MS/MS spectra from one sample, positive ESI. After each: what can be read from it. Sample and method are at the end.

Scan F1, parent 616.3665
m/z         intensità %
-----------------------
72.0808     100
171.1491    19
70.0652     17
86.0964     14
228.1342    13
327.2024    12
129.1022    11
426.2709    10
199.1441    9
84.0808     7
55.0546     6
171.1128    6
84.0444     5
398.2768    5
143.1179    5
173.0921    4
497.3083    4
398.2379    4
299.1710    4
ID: Peaks explained: 171.1491 C9H19N2O+, 72.0808 C4H10N+. C27H50N7O9+; most likely C27H49N7O9 as [M+H]+. No structure assigned. Observed at 2.2 min.
Candidates for C27H49N7O9 [M+H]+, with the chance of each: CC(NC(=O)C(NC(=O)CNC(=O)C(C)NC(=O)C(NC(=O)C(N)C(C)C)C(C)C)C(C)C)C(=O)NC(C(=O)O)C(C)O (in silico) 11%; not listed 89%

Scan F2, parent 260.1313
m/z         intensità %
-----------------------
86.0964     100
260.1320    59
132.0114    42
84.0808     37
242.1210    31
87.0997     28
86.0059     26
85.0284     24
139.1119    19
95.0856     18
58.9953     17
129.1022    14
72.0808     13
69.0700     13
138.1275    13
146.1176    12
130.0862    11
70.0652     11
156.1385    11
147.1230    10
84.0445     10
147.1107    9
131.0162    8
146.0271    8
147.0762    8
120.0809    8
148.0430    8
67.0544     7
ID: Fragments: 132.0114 C4H6NO2S+, 86.0964 C5H12N+, 84.0808 C5H10N+. Ion formula probably C12H22NO3S+. Observed at 2.5 min.

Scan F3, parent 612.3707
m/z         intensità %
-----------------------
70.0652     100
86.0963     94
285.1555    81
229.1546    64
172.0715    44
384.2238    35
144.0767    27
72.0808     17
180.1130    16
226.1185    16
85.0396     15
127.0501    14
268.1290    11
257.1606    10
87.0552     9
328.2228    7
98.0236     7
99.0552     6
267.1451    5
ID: Fragment formulas: 229.1546 C11H21N2O3+, 86.0963 C5H12N+, 70.0652 C4H8N+. C28H50N7O8+; most likely C28H49N7O8 as [M+H]+. No structure assigned. Observed at 2.4 min.

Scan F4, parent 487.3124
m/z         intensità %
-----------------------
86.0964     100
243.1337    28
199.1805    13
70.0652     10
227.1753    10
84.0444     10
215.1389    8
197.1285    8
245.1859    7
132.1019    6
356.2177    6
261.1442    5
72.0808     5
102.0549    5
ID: Main product ions: 243.1337 C11H19N2O4+, 86.0964 C5H12N+. C23H43N4O7+; most likely C23H42N4O7 as [M+H]+. No structure assigned. Observed at 2.4 min.

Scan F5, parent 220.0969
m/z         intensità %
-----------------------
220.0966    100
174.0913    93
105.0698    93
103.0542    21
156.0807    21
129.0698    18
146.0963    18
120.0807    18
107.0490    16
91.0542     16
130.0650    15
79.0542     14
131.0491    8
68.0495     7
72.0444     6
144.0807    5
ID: Fragments: 174.0913 C11H12NO+, 156.0807 C11H10N+, 146.0963 C10H12N+, 129.0698 C10H9+, 105.0698 C8H9+, 103.0542 C8H7+. Composition C12H14NO3+; not identified further. Observed at 2.4 min.

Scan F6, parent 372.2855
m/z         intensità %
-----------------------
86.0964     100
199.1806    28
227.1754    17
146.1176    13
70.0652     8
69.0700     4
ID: Main product ions: 199.1806 C11H23N2O+, 86.0964 C5H12N+. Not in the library, but it fragments like isoleucylisoleucyllysine (CCC(C)C(N)C(=O)NC(C(=O)NC(CCCCN)C(=O)O)C(C)CC) offset by -0.9952 = +CH -N. 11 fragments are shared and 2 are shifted. Likely C19H37N3O4, observed as [M+H]+. Treat the relationship as a lead only. Observed at 2.5 min.

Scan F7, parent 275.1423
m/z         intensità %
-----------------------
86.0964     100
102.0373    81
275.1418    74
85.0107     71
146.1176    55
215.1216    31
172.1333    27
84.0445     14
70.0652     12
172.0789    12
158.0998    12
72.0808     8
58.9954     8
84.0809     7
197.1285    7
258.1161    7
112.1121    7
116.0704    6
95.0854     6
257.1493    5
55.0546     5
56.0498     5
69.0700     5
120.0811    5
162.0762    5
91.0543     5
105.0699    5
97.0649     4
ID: Fragment formulas: 146.1176 C7H16NO2+, 102.0373 C4H8NS+, 86.0964 C5H12N+, 85.0107 C4H5S+. C12H23N2O3S+; most likely C12H22N2O3S as [M+H]+. No structure assigned. Class: Carboxylic acids and derivatives. Observed at 2.5 min.

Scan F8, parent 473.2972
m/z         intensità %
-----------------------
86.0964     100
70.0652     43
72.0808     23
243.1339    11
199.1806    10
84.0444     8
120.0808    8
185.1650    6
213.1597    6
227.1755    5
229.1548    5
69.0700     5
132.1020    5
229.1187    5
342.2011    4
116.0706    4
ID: Fragments: 86.0964 C5H12N+, 72.0808 C4H10N+, 70.0652 C4H8N+. C22H41N4O7+; most likely C22H40N4O7 as [M+H]+. No structure assigned. Observed at 2.3 min.

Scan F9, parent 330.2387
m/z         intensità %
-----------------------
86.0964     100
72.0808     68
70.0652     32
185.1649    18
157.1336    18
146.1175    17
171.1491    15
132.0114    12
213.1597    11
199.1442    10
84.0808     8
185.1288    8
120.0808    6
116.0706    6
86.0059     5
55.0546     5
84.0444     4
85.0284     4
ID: Fragments: 86.0964 C5H12N+, 72.0808 C4H10N+, 70.0652 C4H8N+. C16H32N3O4+; most likely C16H31N3O4 as [M+H]+. No structure assigned. Observed at 2.4 min.

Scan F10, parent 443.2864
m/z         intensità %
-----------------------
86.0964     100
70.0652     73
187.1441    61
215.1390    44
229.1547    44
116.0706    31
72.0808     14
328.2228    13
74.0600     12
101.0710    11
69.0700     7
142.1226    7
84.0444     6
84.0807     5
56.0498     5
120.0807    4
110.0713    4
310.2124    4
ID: Fragments: 187.1441 C9H19N2O2+, 86.0964 C5H12N+, 70.0652 C4H8N+. C21H39N4O6+; most likely C21H38N4O6 as [M+H]+. No structure assigned. Observed at 2.3 min.
Candidates for C21H38N4O6 [M+H]+, with the chance of each: CCC(C)C(NC(=O)C(N)C(C)O)C(=O)NC(C(=O)N1CCCC1C(=O)O)C(C)CC (in silico) 7%; CCC(C)C(NC(=O)C(N)C(C)O)C(=O)NC(CC(C)C)C(=O)N1CCCC1C(=O)O (in silico) 4%; not listed 89%

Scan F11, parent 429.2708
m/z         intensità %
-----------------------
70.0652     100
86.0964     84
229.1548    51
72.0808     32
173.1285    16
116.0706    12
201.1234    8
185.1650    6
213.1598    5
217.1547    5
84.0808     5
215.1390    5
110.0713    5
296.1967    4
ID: Fragments: 229.1548 C11H21N2O3+, 173.1285 C8H17N2O2+, 116.0706 C5H10NO2+, 86.0964 C5H12N+, 72.0808 C4H10N+, 70.0652 C4H8N+. C20H37N4O6+; most likely C20H36N4O6 as [M+H]+. No structure assigned. Observed at 2.3 min.
Candidates for C20H36N4O6 [M+H]+, with the chance of each: CCC(C)C(NC(=O)C1CCCN1C(=O)C(NC(=O)C(N)C(C)O)C(C)C)C(=O)O (in silico) 9%; CC(C)CC(NC(=O)C1CCCN1C(=O)C(NC(=O)C(N)C(C)O)C(C)C)C(=O)O (in silico) 3%; not listed 88%

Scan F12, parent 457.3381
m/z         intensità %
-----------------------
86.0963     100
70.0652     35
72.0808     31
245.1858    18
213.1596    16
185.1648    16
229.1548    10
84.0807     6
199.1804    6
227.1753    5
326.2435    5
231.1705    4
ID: Main product ions: 86.0963 C5H12N+, 72.0808 C4H10N+, 70.0652 C4H8N+. C23H45N4O5+; most likely C23H44N4O5 as [M+H]+. No structure assigned. Observed at 2.4 min.

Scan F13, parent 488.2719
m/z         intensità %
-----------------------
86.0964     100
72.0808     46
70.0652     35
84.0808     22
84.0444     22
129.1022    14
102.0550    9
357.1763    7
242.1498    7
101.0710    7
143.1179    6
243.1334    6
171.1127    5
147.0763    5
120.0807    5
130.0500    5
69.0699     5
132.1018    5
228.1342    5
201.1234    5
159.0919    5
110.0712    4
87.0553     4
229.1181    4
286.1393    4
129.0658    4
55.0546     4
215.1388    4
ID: Peaks explained: 86.0964 C5H12N+, 72.0808 C4H10N+, 70.0652 C4H8N+. C21H38N5O8+; most likely C21H37N5O8 as [M+H]+. No structure assigned. Observed at 2.2 min.

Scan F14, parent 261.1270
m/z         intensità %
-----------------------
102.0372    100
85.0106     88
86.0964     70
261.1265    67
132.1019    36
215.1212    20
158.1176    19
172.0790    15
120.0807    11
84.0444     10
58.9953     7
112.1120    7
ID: Assigned ions: 102.0372 C4H8NS+, 85.0106 C4H5S+. C11H21N2O3S+; most likely C11H20N2O3S as [M+H]+. No structure assigned. Observed at 2.3 min.

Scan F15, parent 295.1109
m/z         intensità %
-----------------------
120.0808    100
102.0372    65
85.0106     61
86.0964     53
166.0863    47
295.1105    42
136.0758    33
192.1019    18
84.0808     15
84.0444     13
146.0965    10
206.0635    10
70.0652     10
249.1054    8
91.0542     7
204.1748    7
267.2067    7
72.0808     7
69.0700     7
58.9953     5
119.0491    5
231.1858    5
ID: Fragments: 120.0808 C8H10N+, 102.0372 C4H8NS+, 85.0106 C4H5S+. C14H19N2O3S+; most likely C14H18N2O3S as [M+H]+. No structure assigned. Observed at 2.4 min.

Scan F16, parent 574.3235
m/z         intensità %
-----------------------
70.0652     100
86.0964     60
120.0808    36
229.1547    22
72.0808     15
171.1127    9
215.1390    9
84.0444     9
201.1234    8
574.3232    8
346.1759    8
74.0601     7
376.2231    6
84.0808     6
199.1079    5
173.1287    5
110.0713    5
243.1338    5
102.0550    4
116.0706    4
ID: Main product ions: 120.0808 C8H10N+, 86.0964 C5H12N+, 70.0652 C4H8N+. C29H44N5O7+; most likely C29H43N5O7 as [M+H]+. No structure assigned. Observed at 2.4 min.

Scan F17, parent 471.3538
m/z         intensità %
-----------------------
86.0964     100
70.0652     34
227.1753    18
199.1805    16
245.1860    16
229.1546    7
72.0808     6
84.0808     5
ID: Main product ions: 227.1753 C12H23N2O2+, 86.0964 C5H12N+, 70.0652 C4H8N+. C24H47N4O5+; most likely C24H46N4O5 as [M+H]+. No structure assigned. Observed at 2.5 min.

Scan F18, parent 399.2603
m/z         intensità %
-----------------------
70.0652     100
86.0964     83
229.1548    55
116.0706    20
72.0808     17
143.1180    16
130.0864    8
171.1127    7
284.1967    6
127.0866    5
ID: Fragment formulas: 229.1548 C11H21N2O3+, 143.1180 C7H15N2O+, 127.0866 C6H11N2O+, 116.0706 C5H10NO2+, 86.0964 C5H12N+, 70.0652 C4H8N+. Level 3: related to the [M+H]+ ion of diprotin A, CCC(C)C(N)C(=O)N1CCCC1C(=O)NC(C(=O)O)C(C)CC, with +C2H3NO (+57.0215 Da). (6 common, 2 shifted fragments) Ion C19H35N4O5+, neutral C19H34N4O5. The scaffold is a hypothesis. Observed at 2.3 min.

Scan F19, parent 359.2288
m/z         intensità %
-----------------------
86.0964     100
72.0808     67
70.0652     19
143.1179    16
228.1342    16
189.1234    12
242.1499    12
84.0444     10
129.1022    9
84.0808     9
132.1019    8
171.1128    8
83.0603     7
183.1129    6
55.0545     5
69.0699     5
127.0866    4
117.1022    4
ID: Assigned ions: 228.1342 C10H18N3O3+, 189.1234 C8H17N2O3+, 143.1179 C7H15N2O+, 86.0964 C5H12N+, 72.0808 C4H10N+, 70.0652 C4H8N+. C16H31N4O5+; most likely C16H30N4O5 as [M+H]+. No structure assigned. Observed at 2.2 min.

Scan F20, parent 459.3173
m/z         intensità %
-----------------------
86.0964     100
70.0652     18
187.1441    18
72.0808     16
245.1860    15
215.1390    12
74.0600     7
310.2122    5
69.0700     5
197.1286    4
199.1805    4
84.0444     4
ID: C22H43N4O6+; most likely C22H42N4O6 as [M+H]+. No structure assigned. Class: Polypeptides. Observed at 2.4 min.

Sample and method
Sample origin: Mus musculus
Mass spectrometer: Q Exactive
Setting: duodenum
Method: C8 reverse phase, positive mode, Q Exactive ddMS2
Time: 89 days post infection
Health: healthy
Treatment: uninfected control
Distance from anus: 50 cm
Material: small intestine tissue
Dataset: Mice GIMap Small-Intestine Positive
